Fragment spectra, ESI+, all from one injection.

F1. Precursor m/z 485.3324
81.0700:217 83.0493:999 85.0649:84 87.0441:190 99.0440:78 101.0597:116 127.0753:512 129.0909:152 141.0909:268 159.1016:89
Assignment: Ion C23H49O10+, likely [M+H]+ of C23H48O10; structure open. Class: Organooxygen compounds. Observed at 355 s.
Fragment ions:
- 159.1016: C8H15O3+
- 141.0909: C8H13O2+
- 129.0909: C7H13O2+
- 127.0753: C7H11O2+
- 101.0597: C5H9O2+
- 99.0440: C5H7O2+
- 87.0441: C4H7O2+
- 85.0649: C5H9O+
- 83.0493: C5H7O+
- 81.0700: C6H9+

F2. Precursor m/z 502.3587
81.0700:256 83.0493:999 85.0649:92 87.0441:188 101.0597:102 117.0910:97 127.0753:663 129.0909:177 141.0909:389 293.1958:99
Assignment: Ion C23H52NO10+, likely [M+NH4]+ of C23H48O10; structure open. Observed at 356 s.
Fragment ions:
- 141.0909: C8H13O2+
- 129.0909: C7H13O2+
- 127.0753: C7H11O2+
- 117.0910: C6H13O2+
- 101.0597: C5H9O2+
- 87.0441: C4H7O2+
- 85.0649: C5H9O+
- 83.0493: C5H7O+
- 81.0700: C6H9+

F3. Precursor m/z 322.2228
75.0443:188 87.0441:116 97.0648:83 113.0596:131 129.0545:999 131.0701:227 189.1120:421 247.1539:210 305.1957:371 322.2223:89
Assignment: Ion C15H32NO6+, likely [M+NH4]+ of C15H28O6; structure open. Observed at 358 s.
Fragment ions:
- 322.2223: C15H32NO6+ precursor
- 305.1957: C15H29O6+
- 247.1539: C12H23O5+
- 189.1120: C9H17O4+
- 131.0701: C6H11O3+
- 129.0545: C6H9O3+
- 113.0596: C6H9O2+
- 97.0648: C6H9O+
- 87.0441: C4H7O2+
- 75.0443: C3H7O2+

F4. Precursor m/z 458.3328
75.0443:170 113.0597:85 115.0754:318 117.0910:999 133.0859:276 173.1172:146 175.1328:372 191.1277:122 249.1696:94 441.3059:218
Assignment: Ion C21H48NO9+, likely [M+NH4]+ of C21H44O9; structure open. Observed at 358 s.
Fragment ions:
- 441.3059: C21H45O9+
- 249.1696: C12H25O5+
- 191.1277: C9H19O4+
- 175.1328: C9H19O3+
- 173.1172: C9H17O3+
- 133.0859: C6H13O3+
- 117.0910: C6H13O2+
- 115.0754: C6H11O2+
- 113.0597: C6H9O2+
- 75.0443: C3H7O2+

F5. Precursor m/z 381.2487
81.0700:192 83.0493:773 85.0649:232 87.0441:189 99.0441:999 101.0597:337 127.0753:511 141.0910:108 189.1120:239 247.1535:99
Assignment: Ion C18H37O8+, likely [M+H]+ of C18H36O8; structure open. Observed at 360 s.
Fragment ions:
- 247.1535: C12H23O5+
- 189.1120: C9H17O4+
- 141.0910: C8H13O2+
- 127.0753: C7H11O2+
- 101.0597: C5H9O2+
- 99.0441: C5H7O2+
- 87.0441: C4H7O2+
- 85.0649: C5H9O+
- 83.0493: C5H7O+
- 81.0700: C6H9+

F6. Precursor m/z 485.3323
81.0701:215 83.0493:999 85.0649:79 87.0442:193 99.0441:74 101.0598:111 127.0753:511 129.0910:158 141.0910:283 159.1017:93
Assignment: Ion C23H49O10+, likely [M+H]+ of C23H48O10; structure open. Class: Organooxygen compounds. Observed at 362 s.
Fragment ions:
- 159.1017: C8H15O3+
- 141.0910: C8H13O2+
- 129.0910: C7H13O2+
- 127.0753: C7H11O2+
- 101.0598: C5H9O2+
- 99.0441: C5H7O2+
- 87.0442: C4H7O2+
- 85.0649: C5H9O+
- 83.0493: C5H7O+
- 81.0701: C6H9+

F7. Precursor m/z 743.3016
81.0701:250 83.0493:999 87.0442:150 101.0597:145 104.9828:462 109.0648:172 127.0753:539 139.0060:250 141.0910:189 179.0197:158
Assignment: Formula C32H54O15S2 ([M+H]+), rings plus double bonds: 6. No structure assigned. Observed at 362 s.
Fragment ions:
- 141.0910: C8H13O2+
- 139.0060: C3H7O4S+
- 127.0753: C7H11O2+
- 109.0648: C7H9O+
- 101.0597: C5H9O2+
- 87.0442: C4H7O2+
- 83.0493: C5H7O+
- 81.0701: C6H9+

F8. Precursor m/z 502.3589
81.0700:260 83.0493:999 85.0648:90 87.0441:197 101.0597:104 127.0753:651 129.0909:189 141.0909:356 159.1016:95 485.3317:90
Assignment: Ion C23H52NO10+, likely [M+NH4]+ of C23H48O10; structure open. Observed at 363 s.
Fragment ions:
- 485.3317: C23H49O10+
- 159.1016: C8H15O3+
- 141.0909: C8H13O2+
- 129.0909: C7H13O2+
- 127.0753: C7H11O2+
- 101.0597: C5H9O2+
- 87.0441: C4H7O2+
- 85.0648: C5H9O+
- 83.0493: C5H7O+
- 81.0700: C6H9+

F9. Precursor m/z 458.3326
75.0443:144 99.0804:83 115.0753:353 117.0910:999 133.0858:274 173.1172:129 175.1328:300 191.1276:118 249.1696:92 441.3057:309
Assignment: Ion C21H48NO9+, likely [M+NH4]+ of C21H44O9; structure open. Observed at 364 s.
Fragment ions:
- 441.3057: C21H45O9+
- 249.1696: C12H25O5+
- 191.1276: C9H19O4+
- 175.1328: C9H19O3+
- 173.1172: C9H17O3+
- 133.0858: C6H13O3+
- 117.0910: C6H13O2+
- 115.0753: C6H11O2+
- 99.0804: C6H11O+
- 75.0443: C3H7O2+

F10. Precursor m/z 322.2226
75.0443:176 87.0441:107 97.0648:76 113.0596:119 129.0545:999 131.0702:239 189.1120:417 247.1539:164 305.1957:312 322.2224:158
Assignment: Ion C15H32NO6+, likely [M+NH4]+ of C15H28O6; structure open. Observed at 364 s.
Fragment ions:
- 322.2224: C15H32NO6+ precursor
- 305.1957: C15H29O6+
- 247.1539: C12H23O5+
- 189.1120: C9H17O4+
- 131.0702: C6H11O3+
- 129.0545: C6H9O3+
- 113.0596: C6H9O2+
- 97.0648: C6H9O+
- 87.0441: C4H7O2+
- 75.0443: C3H7O2+

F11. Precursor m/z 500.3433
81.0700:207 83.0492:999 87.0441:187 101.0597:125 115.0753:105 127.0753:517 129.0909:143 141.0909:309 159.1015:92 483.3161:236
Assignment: Ion C23H50NO10+, likely [M+NH4]+ of C23H46O10; structure open. Observed at 365 s.
Fragment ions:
- 483.3161: C23H47O10+
- 159.1015: C8H15O3+
- 141.0909: C8H13O2+
- 129.0909: C7H13O2+
- 127.0753: C7H11O2+
- 115.0753: C6H11O2+
- 101.0597: C5H9O2+
- 87.0441: C4H7O2+
- 83.0492: C5H7O+
- 81.0700: C6H9+

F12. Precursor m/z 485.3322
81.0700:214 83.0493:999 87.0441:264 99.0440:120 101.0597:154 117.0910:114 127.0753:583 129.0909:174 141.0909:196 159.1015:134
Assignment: Ion C23H49O10+, likely [M+H]+ of C23H48O10; structure open. Class: Organooxygen compounds. Observed at 373 s.
Fragment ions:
- 159.1015: C8H15O3+
- 141.0909: C8H13O2+
- 129.0909: C7H13O2+
- 127.0753: C7H11O2+
- 117.0910: C6H13O2+
- 101.0597: C5H9O2+
- 99.0440: C5H7O2+
- 87.0441: C4H7O2+
- 83.0493: C5H7O+
- 81.0700: C6H9+

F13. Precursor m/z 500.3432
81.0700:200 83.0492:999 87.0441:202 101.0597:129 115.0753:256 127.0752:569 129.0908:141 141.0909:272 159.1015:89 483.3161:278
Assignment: Ion C23H50NO10+, likely [M+NH4]+ of C23H46O10; structure open. Observed at 376 s.
Fragment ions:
- 483.3161: C23H47O10+
- 159.1015: C8H15O3+
- 141.0909: C8H13O2+
- 129.0908: C7H13O2+
- 127.0752: C7H11O2+
- 115.0753: C6H11O2+
- 101.0597: C5H9O2+
- 87.0441: C4H7O2+
- 83.0492: C5H7O+
- 81.0700: C6H9+

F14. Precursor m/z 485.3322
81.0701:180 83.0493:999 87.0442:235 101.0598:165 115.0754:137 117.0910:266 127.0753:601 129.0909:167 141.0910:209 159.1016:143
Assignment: Ion C23H49O10+, likely [M+H]+ of C23H48O10; structure open. Class: Organooxygen compounds. Observed at 379 s.
Fragment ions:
- 159.1016: C8H15O3+
- 141.0910: C8H13O2+
- 129.0909: C7H13O2+
- 127.0753: C7H11O2+
- 117.0910: C6H13O2+
- 115.0754: C6H11O2+
- 101.0598: C5H9O2+
- 87.0442: C4H7O2+
- 83.0493: C5H7O+
- 81.0701: C6H9+

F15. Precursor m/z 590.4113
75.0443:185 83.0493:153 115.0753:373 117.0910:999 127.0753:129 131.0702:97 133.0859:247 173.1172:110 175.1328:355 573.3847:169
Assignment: Ion C27H60NO12+, likely [M+NH4]+ of C27H56O12; structure open. Observed at 381 s.
Fragment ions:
- 573.3847: C27H57O12+
- 175.1328: C9H19O3+
- 173.1172: C9H17O3+
- 133.0859: C6H13O3+
- 131.0702: C6H11O3+
- 127.0753: C7H11O2+
- 117.0910: C6H13O2+
- 115.0753: C6H11O2+
- 83.0493: C5H7O+
- 75.0443: C3H7O2+

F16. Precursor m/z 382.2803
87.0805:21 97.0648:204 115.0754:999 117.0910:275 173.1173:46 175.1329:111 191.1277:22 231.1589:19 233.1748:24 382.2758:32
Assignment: Ion C18H40NO7+, likely [M+NH4]+ of C18H36O7; structure open. Class: Organooxygen compounds. Observed at 386 s.
Fragment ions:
- 382.2758: C18H40NO7+ precursor
- 175.1329: C9H19O3+
- 173.1173: C9H17O3+
- 117.0910: C6H13O2+
- 115.0754: C6H11O2+
- 97.0648: C6H9O+
Candidates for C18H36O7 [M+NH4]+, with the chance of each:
- CC(O)COC(C)COC(C)COC(C)COC(C)COCC1CO1 (in silico): 0.07
- CC(O)COC(C)COCC(C)OCC(C)OCC1COC(C)(C)O1: 0.04
- CC(=O)COCC(C)OCC(C)OCC(C)OCC(C)OCC(C)O (in silico): 0.03
- other: 0.86

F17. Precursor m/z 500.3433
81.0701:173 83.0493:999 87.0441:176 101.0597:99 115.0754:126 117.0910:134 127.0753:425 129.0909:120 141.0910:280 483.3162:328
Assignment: Ion C23H50NO10+, likely [M+NH4]+ of C23H46O10; structure open. Observed at 387 s.
Fragment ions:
- 483.3162: C23H47O10+
- 141.0910: C8H13O2+
- 129.0909: C7H13O2+
- 127.0753: C7H11O2+
- 117.0910: C6H13O2+
- 115.0754: C6H11O2+
- 101.0597: C5H9O2+
- 87.0441: C4H7O2+
- 83.0493: C5H7O+
- 81.0701: C6H9+

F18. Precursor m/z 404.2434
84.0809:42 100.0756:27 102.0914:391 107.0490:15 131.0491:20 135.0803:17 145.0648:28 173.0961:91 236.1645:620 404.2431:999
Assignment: Ion C23H34NO5+, likely [M+H]+ of C23H33NO5; structure open. Observed at 388 s.
Fragment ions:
- 404.2431: C23H34NO5+ precursor
- 236.1645: C14H22NO2+
- 173.0961: C12H13O+
- 145.0648: C10H9O+
- 102.0914: C5H12NO+
- 100.0756: C5H10NO+
- 84.0809: C5H10N+
Candidates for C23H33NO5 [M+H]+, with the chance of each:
- CN(C)CC(O)COc1ccc(C(C)(C)c2ccc(OCC(O)CO)cc2)cc1 (in silico): 0.14
- CCNCC(O)COc1ccc(C(C)(C)c2ccc(OCC(O)CO)cc2)cc1 (in silico): 0.07
- other: 0.79

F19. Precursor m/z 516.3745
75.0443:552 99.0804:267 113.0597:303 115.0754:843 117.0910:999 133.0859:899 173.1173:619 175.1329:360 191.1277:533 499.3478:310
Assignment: Ion C24H54NO10+, likely [M+NH4]+ of C24H50O10; structure open. Observed at 390 s.
Fragment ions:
- 499.3478: C24H51O10+
- 191.1277: C9H19O4+
- 175.1329: C9H19O3+
- 173.1173: C9H17O3+
- 133.0859: C6H13O3+
- 117.0910: C6H13O2+
- 115.0754: C6H11O2+
- 113.0597: C6H9O2+
- 99.0804: C6H11O+
- 75.0443: C3H7O2+

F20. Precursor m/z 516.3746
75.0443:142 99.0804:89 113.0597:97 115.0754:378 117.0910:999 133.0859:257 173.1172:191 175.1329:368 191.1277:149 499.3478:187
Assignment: Ion C24H54NO10+, likely [M+NH4]+ of C24H50O10; structure open. Observed at 395 s.
Fragment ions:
- 499.3478: C24H51O10+
- 191.1277: C9H19O4+
- 175.1329: C9H19O3+
- 173.1172: C9H17O3+
- 133.0859: C6H13O3+
- 117.0910: C6H13O2+
- 115.0754: C6H11O2+
- 113.0597: C6H9O2+
- 99.0804: C6H11O+
- 75.0443: C3H7O2+

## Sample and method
Source given for the study: environmental samples
Instrument: Q Exactive
Preparation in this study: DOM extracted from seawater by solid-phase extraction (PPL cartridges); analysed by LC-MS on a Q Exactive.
Setting: coral reef
Method: Q Exactive LC-MS
Extract: solid-phase extraction (PPL)
Material: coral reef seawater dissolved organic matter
Study: DOM - Curacao Coral Reef
